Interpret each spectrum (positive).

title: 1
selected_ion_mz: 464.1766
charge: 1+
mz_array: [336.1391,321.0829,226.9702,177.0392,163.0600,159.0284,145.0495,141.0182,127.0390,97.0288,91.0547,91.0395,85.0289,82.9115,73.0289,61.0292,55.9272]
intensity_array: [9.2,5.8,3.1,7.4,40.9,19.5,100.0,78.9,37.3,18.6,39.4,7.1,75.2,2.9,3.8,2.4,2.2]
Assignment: Ion C19H30NO12+, likely [M+NH4]+ of C19H26O12; structure open. Eluted at 3.4 min.
Annotated peaks: 321.0829: C12H17O10+ loss of C7H13NO2; 177.0392: C6H9O6+; 163.0600: C6H11O5+; 159.0284: C6H7O5+; 145.0495: C6H9O4+; 141.0182: C6H5O4+; 127.0390: C6H7O3+; 97.0288: C5H5O2+; 91.0547: C7H7+; 91.0395: C3H7O3+; 85.0289: C4H5O2+

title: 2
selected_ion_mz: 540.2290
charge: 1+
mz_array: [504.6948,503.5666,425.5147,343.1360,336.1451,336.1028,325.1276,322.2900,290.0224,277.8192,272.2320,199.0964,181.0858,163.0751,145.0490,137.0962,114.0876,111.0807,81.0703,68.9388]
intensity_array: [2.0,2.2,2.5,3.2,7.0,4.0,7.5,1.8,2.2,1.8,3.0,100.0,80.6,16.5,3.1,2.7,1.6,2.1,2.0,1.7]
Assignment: Ion C22H38NO14+, likely [M+NH4]+ of C22H34O14; structure open. Eluted at 3.6 min.
Candidates for C22H34O14 [M+NH4]+, with the chance of each: 0.17 CC1CCC2C(C(=O)OC3OC(CO)C(O)C(O)C3O)=COC(OC3OC(CO)C(O)C(O)C3O)C12; 0.11 CC1CCC2C(C(=O)O)=COC(OC3OC(COC4OC(CO)C(O)C(O)C4O)C(O)C(O)C3O)C12; 0.72 other
Annotated peaks: 199.0964: C10H15O4+; 181.0858: C10H13O3+; 163.0751: C10H11O2+

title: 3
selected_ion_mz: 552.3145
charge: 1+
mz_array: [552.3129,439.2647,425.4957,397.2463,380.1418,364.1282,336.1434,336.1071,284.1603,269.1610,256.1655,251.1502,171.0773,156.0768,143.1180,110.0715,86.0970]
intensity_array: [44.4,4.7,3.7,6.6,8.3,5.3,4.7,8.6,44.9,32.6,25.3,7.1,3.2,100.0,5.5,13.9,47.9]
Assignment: Ion C25H42N7O7+, likely [M+H]+ of C25H41N7O7; structure open. Likely class: Polypeptides. Eluted at 4.0 min.
Annotated peaks: 552.3129: precursor; 439.2647: C20H35N6O5+ loss of C5H7NO2; 284.1603: C13H22N3O4+; 256.1655: C12H22N3O3+; 156.0768: C6H10N3O2+; 143.1180: C7H15N2O+; 110.0715: C5H8N3+; 86.0970: C5H12N+

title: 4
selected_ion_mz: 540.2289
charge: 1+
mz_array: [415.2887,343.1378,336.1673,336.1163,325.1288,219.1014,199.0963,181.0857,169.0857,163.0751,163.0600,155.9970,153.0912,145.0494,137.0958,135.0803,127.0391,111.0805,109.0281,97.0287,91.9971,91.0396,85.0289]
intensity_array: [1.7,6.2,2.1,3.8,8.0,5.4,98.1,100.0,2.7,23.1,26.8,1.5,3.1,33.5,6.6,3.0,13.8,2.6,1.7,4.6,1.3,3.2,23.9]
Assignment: Ion C22H38NO14+, likely [M+NH4]+ of C22H34O14; structure open. Eluted at 4.1 min.
Candidates for C22H34O14 [M+NH4]+, with the chance of each: 0.16 CC1CCC2C(C(=O)OC3OC(CO)C(O)C(O)C3O)=COC(OC3OC(CO)C(O)C(O)C3O)C12; 0.11 CC1CCC2C(C(=O)O)=COC(OC3OC(COC4OC(CO)C(O)C(O)C4O)C(O)C(O)C3O)C12; 0.73 other
Annotated peaks: 343.1378: C16H23O8+ loss of C6H15NO6; 219.1014: C13H15O3+; 199.0963: C10H15O4+; 181.0857: C10H13O3+; 163.0751: C10H11O2+; 163.0600: C6H11O5+; 145.0494: C6H9O4+; 137.0958: C9H13O+; 127.0391: C6H7O3+; 97.0287: C5H5O2+; 85.0289: C4H5O2+

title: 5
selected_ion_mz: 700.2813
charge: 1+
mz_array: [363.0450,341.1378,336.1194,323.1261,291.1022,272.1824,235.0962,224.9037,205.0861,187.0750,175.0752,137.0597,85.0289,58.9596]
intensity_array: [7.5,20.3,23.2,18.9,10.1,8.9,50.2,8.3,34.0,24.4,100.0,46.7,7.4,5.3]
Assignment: [M+NH4]+ of C32H42O16. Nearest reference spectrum Pinoresinol diglucoside, COc1cc(C2OCC3C(c4ccc(OC5OC(CO)C(O)C(O)C5O)c(OC)c4)OCC23)ccc1OC1OC(CO)C(O)C(O)C1O; the fit is partial, so an isomer is as likely. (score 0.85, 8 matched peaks). Eluted at 3.9 min.
Annotated peaks: 341.1378: C20H21O5+; 235.0962: C13H15O4+; 205.0861: C12H13O3+; 187.0750: C12H11O2+; 175.0752: C11H11O2+; 137.0597: C8H9O2+; 85.0289: C4H5O2+

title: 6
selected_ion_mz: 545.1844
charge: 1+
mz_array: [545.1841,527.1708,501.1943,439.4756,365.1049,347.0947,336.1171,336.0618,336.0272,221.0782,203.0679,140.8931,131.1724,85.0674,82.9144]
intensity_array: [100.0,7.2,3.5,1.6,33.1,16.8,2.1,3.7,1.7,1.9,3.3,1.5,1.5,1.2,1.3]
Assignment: Ion C22H34NaO14+, likely [M+Na]+ of C22H34O14; structure open. Eluted at 3.9 min.
Candidates for C22H34O14 [M+Na]+, with the chance of each: 0.15 CC1CCC2C(C(=O)O)=COC(OC3OC(COC4OC(CO)C(O)C(O)C4O)C(O)C(O)C3O)C12; 0.85 other
Annotated peaks: 545.1841: precursor; 501.1943: C21H34NaO12+ loss of CO2; 365.1049: C12H22NaO11+ loss of C10H12O3; 347.0947: C12H20NaO10+ loss of C10H14O4; 221.0782: C10H14NaO4+; 203.0679: C10H12NaO3+

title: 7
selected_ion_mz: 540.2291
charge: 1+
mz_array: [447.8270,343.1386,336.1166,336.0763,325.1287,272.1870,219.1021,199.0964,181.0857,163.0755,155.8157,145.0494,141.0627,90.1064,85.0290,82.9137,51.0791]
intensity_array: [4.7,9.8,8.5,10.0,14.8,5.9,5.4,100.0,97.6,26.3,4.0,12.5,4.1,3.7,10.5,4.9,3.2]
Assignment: Ion C22H38NO14+, likely [M+NH4]+ of C22H34O14; structure open. Likely class: Prenol lipids. Eluted at 3.9 min.
Candidates for C22H34O14 [M+NH4]+, with the chance of each: 0.17 CC1CCC2C(C(=O)OC3OC(CO)C(O)C(O)C3O)=COC(OC3OC(CO)C(O)C(O)C3O)C12; 0.11 CC1CCC2C(C(=O)O)=COC(OC3OC(COC4OC(CO)C(O)C(O)C4O)C(O)C(O)C3O)C12; 0.72 other
Annotated peaks: 343.1386: C16H23O8+ loss of C6H15NO6; 336.0763: C8H18NO13+; 272.1870: C14H26NO4+; 219.1021: C13H15O3+; 199.0964: C10H15O4+; 181.0857: C10H13O3+; 163.0755: C10H11O2+; 145.0494: C6H9O4+; 85.0290: C4H5O2+

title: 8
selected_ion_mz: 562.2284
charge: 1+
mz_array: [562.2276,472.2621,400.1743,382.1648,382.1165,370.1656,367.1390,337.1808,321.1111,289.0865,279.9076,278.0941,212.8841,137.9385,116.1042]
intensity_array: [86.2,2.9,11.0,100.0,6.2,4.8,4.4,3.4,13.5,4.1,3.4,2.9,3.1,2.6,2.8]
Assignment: The ion is C28H36NO11+. Eluted at 3.9 min.
Annotated peaks: 562.2276: precursor; 400.1743: C22H26NO6+ loss of C6H10O5; 382.1648: C22H24NO5+ loss of C6H12O6; 370.1656: C21H24NO5+ loss of C7H12O6; 367.1390: C18H23O8+ loss of C10H13NO3; 321.1111: C20H17O4+; 289.0865: C19H13O3+

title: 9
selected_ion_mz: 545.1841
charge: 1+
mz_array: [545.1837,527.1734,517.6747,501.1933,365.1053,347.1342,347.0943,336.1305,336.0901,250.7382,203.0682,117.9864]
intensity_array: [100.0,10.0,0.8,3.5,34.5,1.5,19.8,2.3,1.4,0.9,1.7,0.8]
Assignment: Ion C22H34NaO14+, likely [M+Na]+ of C22H34O14; structure open. Eluted at 3.9 min.
Candidates for C22H34O14 [M+Na]+, with the chance of each: 0.15 CC1CCC2C(C(=O)O)=COC(OC3OC(COC4OC(CO)C(O)C(O)C4O)C(O)C(O)C3O)C12; 0.85 other
Annotated peaks: 545.1837: precursor; 527.1734: C22H32NaO13+ loss of H2O; 501.1933: C21H34NaO12+ loss of CO2; 365.1053: C12H22NaO11+ loss of C10H12O3; 347.1342: C15H23O9+ loss of C7H11NaO5; 347.0943: C12H20NaO10+ loss of C10H14O4; 203.0682: C10H12NaO3+

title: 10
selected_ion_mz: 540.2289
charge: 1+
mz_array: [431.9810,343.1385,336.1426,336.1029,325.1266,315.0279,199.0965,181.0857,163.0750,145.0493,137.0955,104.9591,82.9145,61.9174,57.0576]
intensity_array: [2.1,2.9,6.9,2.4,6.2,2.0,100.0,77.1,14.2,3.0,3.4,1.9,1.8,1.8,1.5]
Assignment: Ion C22H38NO14+, likely [M+NH4]+ of C22H34O14; structure open. Eluted at 3.6 min.
Candidates for C22H34O14 [M+NH4]+, with the chance of each: 0.17 CC1CCC2C(C(=O)OC3OC(CO)C(O)C(O)C3O)=COC(OC3OC(CO)C(O)C(O)C3O)C12; 0.11 CC1CCC2C(C(=O)O)=COC(OC3OC(COC4OC(CO)C(O)C(O)C4O)C(O)C(O)C3O)C12; 0.72 other
Annotated peaks: 199.0965: C10H15O4+; 181.0857: C10H13O3+; 163.0750: C10H11O2+

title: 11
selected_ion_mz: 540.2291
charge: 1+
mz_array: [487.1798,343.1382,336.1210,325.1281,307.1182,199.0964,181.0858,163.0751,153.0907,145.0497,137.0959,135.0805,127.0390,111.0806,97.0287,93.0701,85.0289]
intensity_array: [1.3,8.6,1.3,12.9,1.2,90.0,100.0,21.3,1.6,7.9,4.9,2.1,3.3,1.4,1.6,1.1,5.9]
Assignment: Ion C22H38NO14+, likely [M+NH4]+ of C22H34O14; structure open. Eluted at 3.9 min.
Candidates for C22H34O14 [M+NH4]+, with the chance of each: 0.17 CC1CCC2C(C(=O)OC3OC(CO)C(O)C(O)C3O)=COC(OC3OC(CO)C(O)C(O)C3O)C12; 0.11 CC1CCC2C(C(=O)O)=COC(OC3OC(COC4OC(CO)C(O)C(O)C4O)C(O)C(O)C3O)C12; 0.72 other
Annotated peaks: 343.1382: C16H23O8+ loss of C6H15NO6; 199.0964: C10H15O4+; 181.0858: C10H13O3+; 163.0751: C10H11O2+; 145.0497: C6H9O4+; 137.0959: C9H13O+; 85.0289: C4H5O2+

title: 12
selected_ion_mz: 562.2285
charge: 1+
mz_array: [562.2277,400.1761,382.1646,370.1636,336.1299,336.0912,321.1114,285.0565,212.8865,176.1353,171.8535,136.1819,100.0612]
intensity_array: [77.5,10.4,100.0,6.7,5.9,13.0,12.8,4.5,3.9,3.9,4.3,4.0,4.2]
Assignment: The ion is C28H36NO11+. Eluted at 3.9 min.
Annotated peaks: 562.2277: precursor; 400.1761: C22H26NO6+ loss of C6H10O5; 382.1646: C22H24NO5+ loss of C6H12O6; 370.1636: C21H24NO5+ loss of C7H12O6; 336.1299: C13H22NO9+; 336.0912: C12H18NO10+; 321.1114: C20H17O4+

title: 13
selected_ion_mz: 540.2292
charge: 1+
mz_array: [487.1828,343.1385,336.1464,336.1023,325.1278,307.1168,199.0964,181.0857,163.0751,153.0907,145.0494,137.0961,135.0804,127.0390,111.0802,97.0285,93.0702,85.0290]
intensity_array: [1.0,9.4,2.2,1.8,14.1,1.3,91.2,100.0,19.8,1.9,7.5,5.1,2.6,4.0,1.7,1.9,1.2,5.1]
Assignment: Ion C22H38NO14+, likely [M+NH4]+ of C22H34O14; structure open. Likely class: Prenol lipids. Eluted at 3.9 min.
Candidates for C22H34O14 [M+NH4]+, with the chance of each: 0.17 CC1CCC2C(C(=O)OC3OC(CO)C(O)C(O)C3O)=COC(OC3OC(CO)C(O)C(O)C3O)C12; 0.11 CC1CCC2C(C(=O)O)=COC(OC3OC(COC4OC(CO)C(O)C(O)C4O)C(O)C(O)C3O)C12; 0.72 other
Annotated peaks: 343.1385: C16H23O8+ loss of C6H15NO6; 199.0964: C10H15O4+; 181.0857: C10H13O3+; 163.0751: C10H11O2+; 145.0494: C6H9O4+; 137.0961: C9H13O+; 127.0390: C6H7O3+; 85.0290: C4H5O2+

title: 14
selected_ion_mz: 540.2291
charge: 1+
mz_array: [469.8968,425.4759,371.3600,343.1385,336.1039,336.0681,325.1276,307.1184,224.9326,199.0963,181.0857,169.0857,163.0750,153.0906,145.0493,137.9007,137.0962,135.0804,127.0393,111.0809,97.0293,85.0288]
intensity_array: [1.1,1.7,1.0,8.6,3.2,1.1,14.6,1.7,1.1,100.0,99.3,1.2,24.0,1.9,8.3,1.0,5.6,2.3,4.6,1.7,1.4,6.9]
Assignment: Ion C22H38NO14+, likely [M+NH4]+ of C22H34O14; structure open. Likely class: Prenol lipids. Eluted at 3.9 min.
Candidates for C22H34O14 [M+NH4]+, with the chance of each: 0.17 CC1CCC2C(C(=O)OC3OC(CO)C(O)C(O)C3O)=COC(OC3OC(CO)C(O)C(O)C3O)C12; 0.11 CC1CCC2C(C(=O)O)=COC(OC3OC(COC4OC(CO)C(O)C(O)C4O)C(O)C(O)C3O)C12; 0.72 other
Annotated peaks: 343.1385: C16H23O8+ loss of C6H15NO6; 199.0963: C10H15O4+; 181.0857: C10H13O3+; 163.0750: C10H11O2+; 145.0493: C6H9O4+; 137.0962: C9H13O+; 127.0393: C6H7O3+; 85.0288: C4H5O2+

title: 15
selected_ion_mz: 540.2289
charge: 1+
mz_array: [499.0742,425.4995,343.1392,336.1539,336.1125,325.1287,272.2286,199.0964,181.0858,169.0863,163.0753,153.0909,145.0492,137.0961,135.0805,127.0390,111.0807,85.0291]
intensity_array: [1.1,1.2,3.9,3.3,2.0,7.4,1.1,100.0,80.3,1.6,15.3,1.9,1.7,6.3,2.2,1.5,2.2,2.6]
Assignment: Ion C22H38NO14+, likely [M+NH4]+ of C22H34O14; structure open. Eluted at 3.6 min.
Candidates for C22H34O14 [M+NH4]+, with the chance of each: 0.17 CC1CCC2C(C(=O)OC3OC(CO)C(O)C(O)C3O)=COC(OC3OC(CO)C(O)C(O)C3O)C12; 0.11 CC1CCC2C(C(=O)O)=COC(OC3OC(COC4OC(CO)C(O)C(O)C4O)C(O)C(O)C3O)C12; 0.72 other
Annotated peaks: 199.0964: C10H15O4+; 181.0858: C10H13O3+; 163.0753: C10H11O2+; 137.0961: C9H13O+

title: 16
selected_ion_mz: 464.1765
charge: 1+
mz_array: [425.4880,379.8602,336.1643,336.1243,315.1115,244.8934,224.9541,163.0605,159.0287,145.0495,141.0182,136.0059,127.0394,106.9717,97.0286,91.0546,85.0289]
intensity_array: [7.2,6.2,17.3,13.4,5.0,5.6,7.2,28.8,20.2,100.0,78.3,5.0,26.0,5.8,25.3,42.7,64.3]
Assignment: Ion C19H30NO12+, likely [M+NH4]+ of C19H26O12; structure open. Likely class: Organooxygen compounds. Eluted at 3.5 min.
Annotated peaks: 336.1643: C14H26NO8+ loss of C5H4O4; 163.0605: C6H11O5+; 159.0287: C6H7O5+; 145.0495: C6H9O4+; 141.0182: C6H5O4+; 127.0394: C6H7O3+; 97.0286: C5H5O2+; 91.0546: C7H7+; 85.0289: C4H5O2+

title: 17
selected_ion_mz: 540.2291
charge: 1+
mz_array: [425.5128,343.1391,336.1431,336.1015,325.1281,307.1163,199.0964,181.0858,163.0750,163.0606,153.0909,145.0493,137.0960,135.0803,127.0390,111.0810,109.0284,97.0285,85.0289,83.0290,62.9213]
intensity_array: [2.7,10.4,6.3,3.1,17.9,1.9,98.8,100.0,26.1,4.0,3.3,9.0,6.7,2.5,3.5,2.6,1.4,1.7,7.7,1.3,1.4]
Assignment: Ion C22H38NO14+, likely [M+NH4]+ of C22H34O14; structure open. Likely class: Prenol lipids. Eluted at 3.9 min.
Candidates for C22H34O14 [M+NH4]+, with the chance of each: 0.17 CC1CCC2C(C(=O)OC3OC(CO)C(O)C(O)C3O)=COC(OC3OC(CO)C(O)C(O)C3O)C12; 0.11 CC1CCC2C(C(=O)O)=COC(OC3OC(COC4OC(CO)C(O)C(O)C4O)C(O)C(O)C3O)C12; 0.72 other
Annotated peaks: 343.1391: C16H23O8+ loss of C6H15NO6; 199.0964: C10H15O4+; 181.0858: C10H13O3+; 163.0750: C10H11O2+; 163.0606: C6H11O5+; 145.0493: C6H9O4+; 137.0960: C9H13O+; 85.0289: C4H5O2+

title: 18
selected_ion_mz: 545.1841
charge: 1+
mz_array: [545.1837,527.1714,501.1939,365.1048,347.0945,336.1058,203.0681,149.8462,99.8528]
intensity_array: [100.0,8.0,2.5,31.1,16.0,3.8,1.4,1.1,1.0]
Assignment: Ion C22H34NaO14+, likely [M+Na]+ of C22H34O14; structure open. Eluted at 3.9 min.
Candidates for C22H34O14 [M+Na]+, with the chance of each: 0.15 CC1CCC2C(C(=O)O)=COC(OC3OC(COC4OC(CO)C(O)C(O)C4O)C(O)C(O)C3O)C12; 0.85 other
Annotated peaks: 545.1837: precursor; 527.1714: C22H32NaO13+ loss of H2O; 501.1939: C21H34NaO12+ loss of CO2; 365.1048: C12H22NaO11+ loss of C10H12O3; 347.0945: C12H20NaO10+ loss of C10H14O4; 336.1058: C13H20O10+•; 203.0681: C10H12NaO3+

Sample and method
Species: Nepeta x faassenii
Mass spectrometer: Orbitrap Fusion
Sample: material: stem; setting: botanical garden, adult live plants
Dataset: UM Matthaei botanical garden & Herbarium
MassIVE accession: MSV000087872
